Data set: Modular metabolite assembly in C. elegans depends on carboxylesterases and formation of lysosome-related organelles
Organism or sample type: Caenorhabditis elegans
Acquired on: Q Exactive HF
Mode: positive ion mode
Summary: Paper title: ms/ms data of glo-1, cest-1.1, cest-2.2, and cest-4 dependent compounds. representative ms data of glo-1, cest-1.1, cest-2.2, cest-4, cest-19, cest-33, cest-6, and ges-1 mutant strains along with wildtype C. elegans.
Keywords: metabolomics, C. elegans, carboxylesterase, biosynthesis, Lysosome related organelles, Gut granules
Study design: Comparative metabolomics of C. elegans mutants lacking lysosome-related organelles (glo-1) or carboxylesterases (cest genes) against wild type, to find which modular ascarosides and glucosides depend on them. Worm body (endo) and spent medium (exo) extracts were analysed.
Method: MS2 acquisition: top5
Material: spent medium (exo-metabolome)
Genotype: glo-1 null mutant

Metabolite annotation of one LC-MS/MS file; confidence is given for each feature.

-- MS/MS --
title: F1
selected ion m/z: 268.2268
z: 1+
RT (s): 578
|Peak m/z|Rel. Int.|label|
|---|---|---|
|268.2275|100|C16H30NO2+ precursor|
|250.1797|7||
|161.1324|5||
|151.1227|6||
|147.1168|7|C11H15+|
|124.0396|9||
|104.0711|29|C4H10NO2+|
|95.0861|7|C7H11+|
|81.0706|9|C6H9+|
|62.0608|5|C2H8NO+|
Result: The ion is C16H30NO2+.

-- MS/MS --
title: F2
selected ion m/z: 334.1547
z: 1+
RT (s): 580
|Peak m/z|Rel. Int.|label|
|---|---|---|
|334.1557|27|C20H20N3O2+ precursor|
|273.1024|25||
|245.1075|53|C17H13N2+ (C3H7NO2 lost)|
|241.0975|11|C14H13N2O2+ (C6H7N lost)|
|229.0973|12|C13H13N2O2+|
|217.0974|68|C12H13N2O2+|
|189.1024|38|C11H13N2O+|
|188.0708|10|C11H10NO2+|
|144.0446|35|C9H6NO+|
|130.0654|100|C9H8N+|
Result: Ion C20H20N3O2+, likely [M+H]+ of C20H19N3O2; structure open.

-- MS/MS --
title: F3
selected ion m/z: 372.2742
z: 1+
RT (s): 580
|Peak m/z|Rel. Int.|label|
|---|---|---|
|372.2749|43|C20H38NO5+ precursor|
|193.1589|7|C13H21O+|
|175.1483|14|C13H19+|
|157.0498|7|C7H9O4+|
|149.1327|4|C11H17+|
|144.1021|4|C7H14NO2+|
|109.1016|7|C8H13+|
|95.0860|7|C7H11+|
|85.0290|100|C4H5O2+|
|60.0816|18|C3H10N+|
Result: Level 3: CAR 13:1;O | C20H37NO5 | [M+H]+.

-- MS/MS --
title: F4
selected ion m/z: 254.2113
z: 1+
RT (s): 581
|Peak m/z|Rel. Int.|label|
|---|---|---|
|254.2116|21|C15H28NO2+ precursor|
|193.1589|6|C13H21O+ (C2H7NO lost)|
|175.1483|15|C13H19+ (C2H9NO2 lost)|
|133.1014|6|C10H13+|
|119.0858|5|C9H11+|
|109.1016|15|C8H13+|
|95.0861|14|C7H11+|
|81.0705|7|C6H9+|
|67.0549|4|C5H7+|
|62.0608|100|C2H8NO+|
Result: Fragments are those of a N-acylethanolamine. Mass fits NAE 13:2, C15H27NO2, as [M+H]+.

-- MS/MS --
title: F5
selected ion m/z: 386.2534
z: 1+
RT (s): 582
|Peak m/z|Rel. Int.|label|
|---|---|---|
|386.2539|100|C20H36NO6+ precursor|
|207.1383|88|C13H19O2+|
|189.1275|64|C13H17O+|
|171.1169|33|C13H15+|
|161.1327|50|C12H17+|
|147.1170|28|C11H15+|
|144.1019|16|C7H14NO2+|
|140.0529|30||
|85.0290|92|C4H5O2+|
|60.0816|48|C3H10N+|
Result: CAR 13:2;O2, C20H35NO6, [M+H]+; acylcarnitine by its class-specific fragments. The places of the oxygens and of any double bond are not determined.

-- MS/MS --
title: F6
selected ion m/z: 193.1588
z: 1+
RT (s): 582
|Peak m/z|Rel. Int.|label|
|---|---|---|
|193.1588|100|C13H21O+ precursor|
|175.1484|73|C13H19+ (H2O lost)|
|135.1172|18|C10H15+ (C3H6O lost)|
|133.1014|34|C10H13+ (C3H8O lost)|
|119.0861|23|C9H11+ (C4H10O lost)|
|109.1016|43|C8H13+ (C5H8O lost)|
|105.0703|16|C8H9+ (C5H12O lost)|
|95.0860|32|C7H11+ (C6H10O lost)|
|93.0703|17|C7H9+|
|81.0706|18|C6H9+|
Result: The ion is C13H21O+.

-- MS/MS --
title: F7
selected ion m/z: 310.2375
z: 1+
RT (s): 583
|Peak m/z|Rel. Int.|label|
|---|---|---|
|292.2277|57|C18H30NO2+ (H2O lost)|
|189.1646|6|C14H21+|
|147.1176|9|C11H15+|
|137.0968|6|C9H13O+|
|133.1021|7|C10H13+|
|95.0865|7|C7H11+|
|86.0974|7|C5H12N+|
|81.0709|9|C6H9+|
|71.0499|17|C4H7O+|
|62.0609|100|C2H8NO+|
Result: The ion is C18H32NO3+.

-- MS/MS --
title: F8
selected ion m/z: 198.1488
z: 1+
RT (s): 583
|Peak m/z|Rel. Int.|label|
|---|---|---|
|198.1478|31|C11H20NO2+ precursor|
|175.0276|9||
|137.0961|10|C9H13O+ (C2H7NO lost)|
|128.0711|22|C6H10NO2+ (C5H10 lost)|
|115.9646|10||
|109.1017|45|C8H13+ (C3H7NO2 lost)|
|95.0860|31|C7H11+|
|69.0707|14|C5H9+|
|67.0550|11|C5H7+|
|62.0608|100|C2H8NO+|
Result: The ion is C11H20NO2+.

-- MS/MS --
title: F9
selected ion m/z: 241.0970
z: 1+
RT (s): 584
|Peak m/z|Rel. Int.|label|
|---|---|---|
|241.0972|95|C14H13N2O2+ precursor|
|223.0867|67|C14H11N2O+ (H2O lost)|
|213.0660|5|C12H9N2O2+ (C2H4 lost)|
|211.0868|100|C13H11N2O+ (CH2O lost)|
|185.0711|9|C11H9N2O+ (C3H4O lost)|
Result: Ion C14H13N2O2+, likely [M+H]+ of C14H12N2O2; structure open.
Ranked candidates for C14H12N2O2 [M+H]+: 0.21 3-hydroxy-1-(9H-pyrido[3,4-b]indol-1-yl)propan-1-one, O=C(CCO)c1nccc2c1[nH]c1ccccc12 (in silico); 0.79 other

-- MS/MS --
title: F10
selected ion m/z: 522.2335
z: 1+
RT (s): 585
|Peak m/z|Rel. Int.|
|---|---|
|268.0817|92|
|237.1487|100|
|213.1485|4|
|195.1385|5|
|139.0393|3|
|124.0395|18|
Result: Unknown.

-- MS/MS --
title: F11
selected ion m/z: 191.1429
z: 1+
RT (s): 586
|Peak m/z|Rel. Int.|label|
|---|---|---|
|191.1432|100|C13H19O+ precursor|
|173.1327|43|C13H17+ (H2O lost)|
|149.1326|5|C11H17+ (C2H2O lost)|
|147.1172|7|C11H15+ (C2H4O lost)|
|145.1015|5|C11H13+ (C2H6O lost)|
|133.1014|16|C10H13+ (C3H6O lost)|
|131.0857|7|C10H11+ (C3H8O lost)|
|107.0859|42|C8H11+ (C5H8O lost)|
|93.0704|6|C7H9+ (C6H10O lost)|
|81.0705|6|C6H9+|
Result: The ion is C13H19O+.

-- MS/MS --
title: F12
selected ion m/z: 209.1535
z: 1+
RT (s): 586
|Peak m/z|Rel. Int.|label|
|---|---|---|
|209.1521|38|C13H21O2+ precursor|
|191.1432|46|C13H19O+ (H2O lost)|
|173.1326|66|C13H17+ (2 H2O lost)|
|149.1327|56|C11H17+ (C2H4O2 lost)|
|133.1014|100|C10H13+ (C3H8O2 lost)|
|125.0964|27|C8H13O+ (C5H8O lost)|
|107.0859|45|C8H11+|
|97.0652|44|C6H9O+|
|95.0860|25|C7H11+|
|81.0705|38|C6H9+|
Result: The ion is C13H21O2+.

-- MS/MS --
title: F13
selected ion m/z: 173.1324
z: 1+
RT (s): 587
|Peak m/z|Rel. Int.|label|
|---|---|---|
|173.1325|100|C13H17+ precursor|
|149.9407|6||
|145.1012|17|C11H13+ (C2H4 lost)|
|131.9299|13||
|131.0857|28|C10H11+ (C3H6 lost)|
|117.0701|5|C9H9+ (C4H8 lost)|
|105.0700|3|C8H9+ (C5H8 lost)|
|90.9039|3||
|81.0705|4|C6H9+ (C7H8 lost)|
|57.0706|5|C4H9+|
Result: The ion is C13H17+.

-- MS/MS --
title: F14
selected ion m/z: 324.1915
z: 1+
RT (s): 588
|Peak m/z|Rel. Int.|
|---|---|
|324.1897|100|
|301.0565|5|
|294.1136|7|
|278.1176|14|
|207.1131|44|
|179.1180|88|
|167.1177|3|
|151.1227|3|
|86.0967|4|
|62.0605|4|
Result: No confident match or formula.

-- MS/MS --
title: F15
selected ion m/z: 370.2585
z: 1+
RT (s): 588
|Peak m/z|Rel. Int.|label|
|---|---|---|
|370.2590|100|C20H36NO5+ precursor|
|209.1540|36|C13H21O2+|
|191.1431|27|C13H19O+|
|173.1327|41|C13H17+|
|149.1327|45|C11H17+|
|133.1014|53|C10H13+|
|107.0860|18|C8H11+|
|85.0290|97|C4H5O2+|
|81.0705|21|C6H9+|
|60.0816|41|C3H10N+|
Result: Lipid: CAR 13:2;O (C20H35NO5, [M+H]+).

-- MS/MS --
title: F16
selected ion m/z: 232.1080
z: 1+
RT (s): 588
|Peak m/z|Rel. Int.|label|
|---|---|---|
|232.1083|64|C12H14N3O2+ precursor|
|218.0923|33|C11H12N3O2+ (CH2 lost)|
|214.0868|4||
|200.0829|8|C11H10N3O+ (CH4O lost)|
|190.0977|26|C10H12N3O+ (C2H2O lost)|
|172.0871|100|C10H10N3+ (C2H4O2 lost)|
|121.0652|9|C8H9O+|
|86.0972|8||
|84.0812|3||
|62.0608|3||
Result: Ion C12H14N3O2+, likely [M+H]+ of C12H13N3O2; structure open.

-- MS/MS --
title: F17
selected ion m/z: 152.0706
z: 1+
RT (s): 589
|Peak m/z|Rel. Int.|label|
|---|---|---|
|152.0711|6|C8H10NO2+ precursor|
|120.0447|100|C7H6NO+ (CH4O lost)|
|59.0738|11||
|58.0659|7||
Result: Ion C8H10NO2+, likely [M+H]+ of C8H9NO2; structure open.
Ranked candidates for C8H9NO2 [M+H]+: 0.16 Methyl anthranilate, COC(=O)c1ccccc1N; 0.05 Methyl 4-aminobenzoate, COC(=O)c1ccc(N)cc1; 0.79 other

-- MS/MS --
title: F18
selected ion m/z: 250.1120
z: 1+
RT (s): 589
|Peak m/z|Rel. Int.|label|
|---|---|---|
|250.1122|36|C11H16N5S+ precursor|
|194.0497|22|C7H8N5S+ (C4H8 lost)|
|182.0497|100|C6H8N5S+ (C5H8 lost)|
|69.0706|14|C5H9+|
Result: Ion C11H16N5S+, likely [M+H]+ of C11H15N5S; structure open.
Ranked candidates for C11H15N5S [M+H]+: 0.37 N-(3-methylbut-2-enyl)-2-methylsulfanyl-7H-purin-6-amine, CSc1nc(NCC=C(C)C)c2[nH]cnc2n1; 0.63 other

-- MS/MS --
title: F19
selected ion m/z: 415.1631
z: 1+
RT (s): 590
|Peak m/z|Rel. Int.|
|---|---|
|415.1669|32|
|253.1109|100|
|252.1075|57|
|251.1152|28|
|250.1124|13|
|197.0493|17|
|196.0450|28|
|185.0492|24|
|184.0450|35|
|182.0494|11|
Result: Unassigned.

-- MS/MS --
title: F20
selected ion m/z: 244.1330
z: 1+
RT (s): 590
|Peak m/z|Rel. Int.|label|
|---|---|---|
|227.1646|6||
|226.1803|15||
|226.1229|57|C15H16NO+ (H2O lost)|
|201.1388|7||
|170.0602|100|C11H8NO+ (C4H10O lost)|
|144.0810|24|C10H10N+|
|130.0653|5|C9H8N+|
|95.0859|5|C7H11+|
|81.0706|5|C6H9+|
|62.0609|49|C2H8NO+|
Result: Ion C15H18NO2+, likely [M+H]+ of C15H17NO2; structure open.
